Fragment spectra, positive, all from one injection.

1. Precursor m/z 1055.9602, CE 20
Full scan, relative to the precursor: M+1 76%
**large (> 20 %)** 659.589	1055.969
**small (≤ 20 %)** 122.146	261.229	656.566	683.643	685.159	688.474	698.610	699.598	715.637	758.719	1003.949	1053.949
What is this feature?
The ion is C67H127N2O6+. Another ion of the same compound would help confirm this. (p = 0.96). RT = 670 s.
Fragment ions: 1055.969 = C67H127N2O6+ precursor | 758.719 = C46H96NO6+ | 715.637 = C45H83N2O4+ | 698.610 = C45H80NO4+ | 683.643 = C45H83N2O2+ | 659.589 = C42H77NO4+•

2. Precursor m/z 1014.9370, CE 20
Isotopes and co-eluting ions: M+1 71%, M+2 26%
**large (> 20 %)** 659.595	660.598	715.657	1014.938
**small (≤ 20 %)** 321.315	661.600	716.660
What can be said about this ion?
Lipid: TG 62:3 (C65H120O6, [M+NH4]+). RT = 670 s.
Fragment ions: 1014.938 = C65H124NO6+ precursor | 715.657 = C47H87O4+ | 659.595 = C43H79O4+ | 321.315 = C22H41O+

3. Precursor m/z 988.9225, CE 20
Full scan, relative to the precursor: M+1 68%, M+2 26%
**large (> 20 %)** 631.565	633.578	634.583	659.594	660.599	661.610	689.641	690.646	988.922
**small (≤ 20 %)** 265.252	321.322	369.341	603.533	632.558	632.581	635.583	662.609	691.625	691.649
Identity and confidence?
[M+NH4]+ of TG 60:2, C63H118O6 (rule-based lipid annotation). RT = 670 s.
Fragment ions: 988.922 = C63H122NO6+ precursor | 691.625 = C44H83O5+ | 689.641 = C45H85O4+ | 662.609 = C42H80NO4+ | 661.610 = C43H81O4+ | 659.594 = C43H79O4+ | 633.578 = C41H77O4+ | 632.581 = C37H78NO6+ | 632.558 = C40H74NO4+ | 631.565 = C41H75O4+ | 603.533 = C39H71O4+ | 265.252 = C18H33O+

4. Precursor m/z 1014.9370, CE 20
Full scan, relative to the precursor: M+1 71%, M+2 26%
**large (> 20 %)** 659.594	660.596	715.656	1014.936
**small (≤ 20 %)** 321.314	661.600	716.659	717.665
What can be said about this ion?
The ion is C65H124NO6+. (p = 0.99). RT = 671 s.
Fragment ions: 1014.936 = C65H124NO6+ precursor | 716.659 = C46H86NO4+ | 715.656 = C47H87O4+ | 659.594 = C43H79O4+ | 321.314 = C22H41O+

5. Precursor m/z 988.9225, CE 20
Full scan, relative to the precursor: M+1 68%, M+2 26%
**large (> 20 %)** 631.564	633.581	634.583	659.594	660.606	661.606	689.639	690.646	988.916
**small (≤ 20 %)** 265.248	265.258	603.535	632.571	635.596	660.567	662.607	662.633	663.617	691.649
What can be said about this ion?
triacylglycerol; TG 60:2; C63H118O6; [M+NH4]+. RT = 671 s.
Fragment ions: 988.916 = C63H122NO6+ precursor | 660.606 = C43H80O4+• | 659.594 = C43H79O4+ | 635.596 = C41H79O4+ | 633.581 = C41H77O4+ | 632.571 = C41H76O4+• | 631.564 = C41H75O4+ | 603.535 = C39H71O4+

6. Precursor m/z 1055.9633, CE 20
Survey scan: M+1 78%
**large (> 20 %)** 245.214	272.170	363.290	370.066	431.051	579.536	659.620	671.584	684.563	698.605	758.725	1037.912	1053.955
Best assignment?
The ion is C67H127N2O6+. Another ion of the same compound would help confirm this. (p = 0.97). RT = 671 s.
Fragment ions: 758.725 = C46H96NO6+ | 698.605 = C45H80NO4+ | 671.584 = C43H77NO4+• | 659.620 = C40H83O6+ | 363.290 = C23H39O3+ | 245.214 = C17H27N+•

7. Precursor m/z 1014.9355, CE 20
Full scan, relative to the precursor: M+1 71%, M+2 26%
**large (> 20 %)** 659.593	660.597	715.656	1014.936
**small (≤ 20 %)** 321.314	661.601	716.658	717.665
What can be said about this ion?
Level 3: TG 62:3 | C65H120O6 | [M+NH4]+. RT = 672 s.
Fragment ions: 1014.936 = C65H124NO6+ precursor | 716.658 = C46H86NO4+ | 715.656 = C47H87O4+ | 659.593 = C43H79O4+ | 321.314 = C22H41O+

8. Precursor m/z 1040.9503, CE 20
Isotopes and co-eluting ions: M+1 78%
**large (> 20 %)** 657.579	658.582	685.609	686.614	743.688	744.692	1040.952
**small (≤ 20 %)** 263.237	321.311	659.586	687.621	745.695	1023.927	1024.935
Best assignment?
C67H126NO6+; most likely C67H122O6 as [M+NH4]+. No structure assigned. Likely class: Glycerolipids. (p = 1.00). RT = 673 s.
Fragment ions: 1040.952 = C67H126NO6+ precursor | 1023.927 = C67H123O6+ (NH3 lost) | 743.688 = C49H91O4+ | 685.609 = C45H81O4+ | 657.579 = C43H77O4+ | 263.237 = C18H31O+

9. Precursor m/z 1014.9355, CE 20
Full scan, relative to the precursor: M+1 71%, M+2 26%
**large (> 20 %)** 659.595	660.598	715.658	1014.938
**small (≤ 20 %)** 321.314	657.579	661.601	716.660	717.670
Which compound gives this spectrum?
Lipid: TG 62:3 (C65H120O6, [M+NH4]+). RT = 673 s.
Fragment ions: 1014.938 = C65H124NO6+ precursor | 715.658 = C47H87O4+ | 659.595 = C43H79O4+ | 657.579 = C43H77O4+ | 321.314 = C22H41O+

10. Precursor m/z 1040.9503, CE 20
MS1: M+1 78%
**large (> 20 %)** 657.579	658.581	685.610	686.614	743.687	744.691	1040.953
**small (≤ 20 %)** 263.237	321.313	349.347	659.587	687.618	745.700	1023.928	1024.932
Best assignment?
The ion is C67H126NO6+. (p = 1.00). RT = 673 s.
Fragment ions: 1040.953 = C67H126NO6+ precursor | 1024.932 = C66H122NO6+ (CH4 lost) | 1023.928 = C67H123O6+ (NH3 lost) | 744.691 = C48H90NO4+ | 743.687 = C49H91O4+ | 685.610 = C45H81O4+ | 657.579 = C43H77O4+ | 349.347 = C24H45O+ | 263.237 = C18H31O+

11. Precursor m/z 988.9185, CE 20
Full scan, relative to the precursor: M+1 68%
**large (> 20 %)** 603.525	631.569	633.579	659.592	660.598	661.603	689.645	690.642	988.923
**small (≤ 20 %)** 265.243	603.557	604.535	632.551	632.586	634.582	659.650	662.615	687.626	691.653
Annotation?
The ion is C63H122NO6+. Likely class: Glycerolipids. (p = 1.00). RT = 674 s.
Fragment ions: 988.923 = C63H122NO6+ precursor | 690.642 = C44H84NO4+ | 689.645 = C45H85O4+ | 687.626 = C45H83O4+ | 661.603 = C42H79NO4+• | 633.579 = C41H77O4+ | 632.586 = C37H78NO6+ | 631.569 = C41H75O4+ | 603.557 = C36H75O6+ | 603.525 = C38H69NO4+•

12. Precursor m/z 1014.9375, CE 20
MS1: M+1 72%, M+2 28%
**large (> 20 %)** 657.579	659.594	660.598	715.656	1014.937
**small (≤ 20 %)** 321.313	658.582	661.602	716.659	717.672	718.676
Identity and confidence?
Level 3: TG 62:3 | C65H120O6 | [M+NH4]+. RT = 674 s.
Fragment ions: 1014.937 = C65H124NO6+ precursor | 717.672 = C47H89O4+ | 716.659 = C46H86NO4+ | 715.656 = C47H87O4+ | 659.594 = C43H79O4+ | 657.579 = C43H77O4+

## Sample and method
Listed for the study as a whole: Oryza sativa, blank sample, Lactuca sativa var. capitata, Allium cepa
Mass spectrometer: Waters Xevo G2 Q-Tof
Run details: tissue: seed; organism: Brassica napus
Project: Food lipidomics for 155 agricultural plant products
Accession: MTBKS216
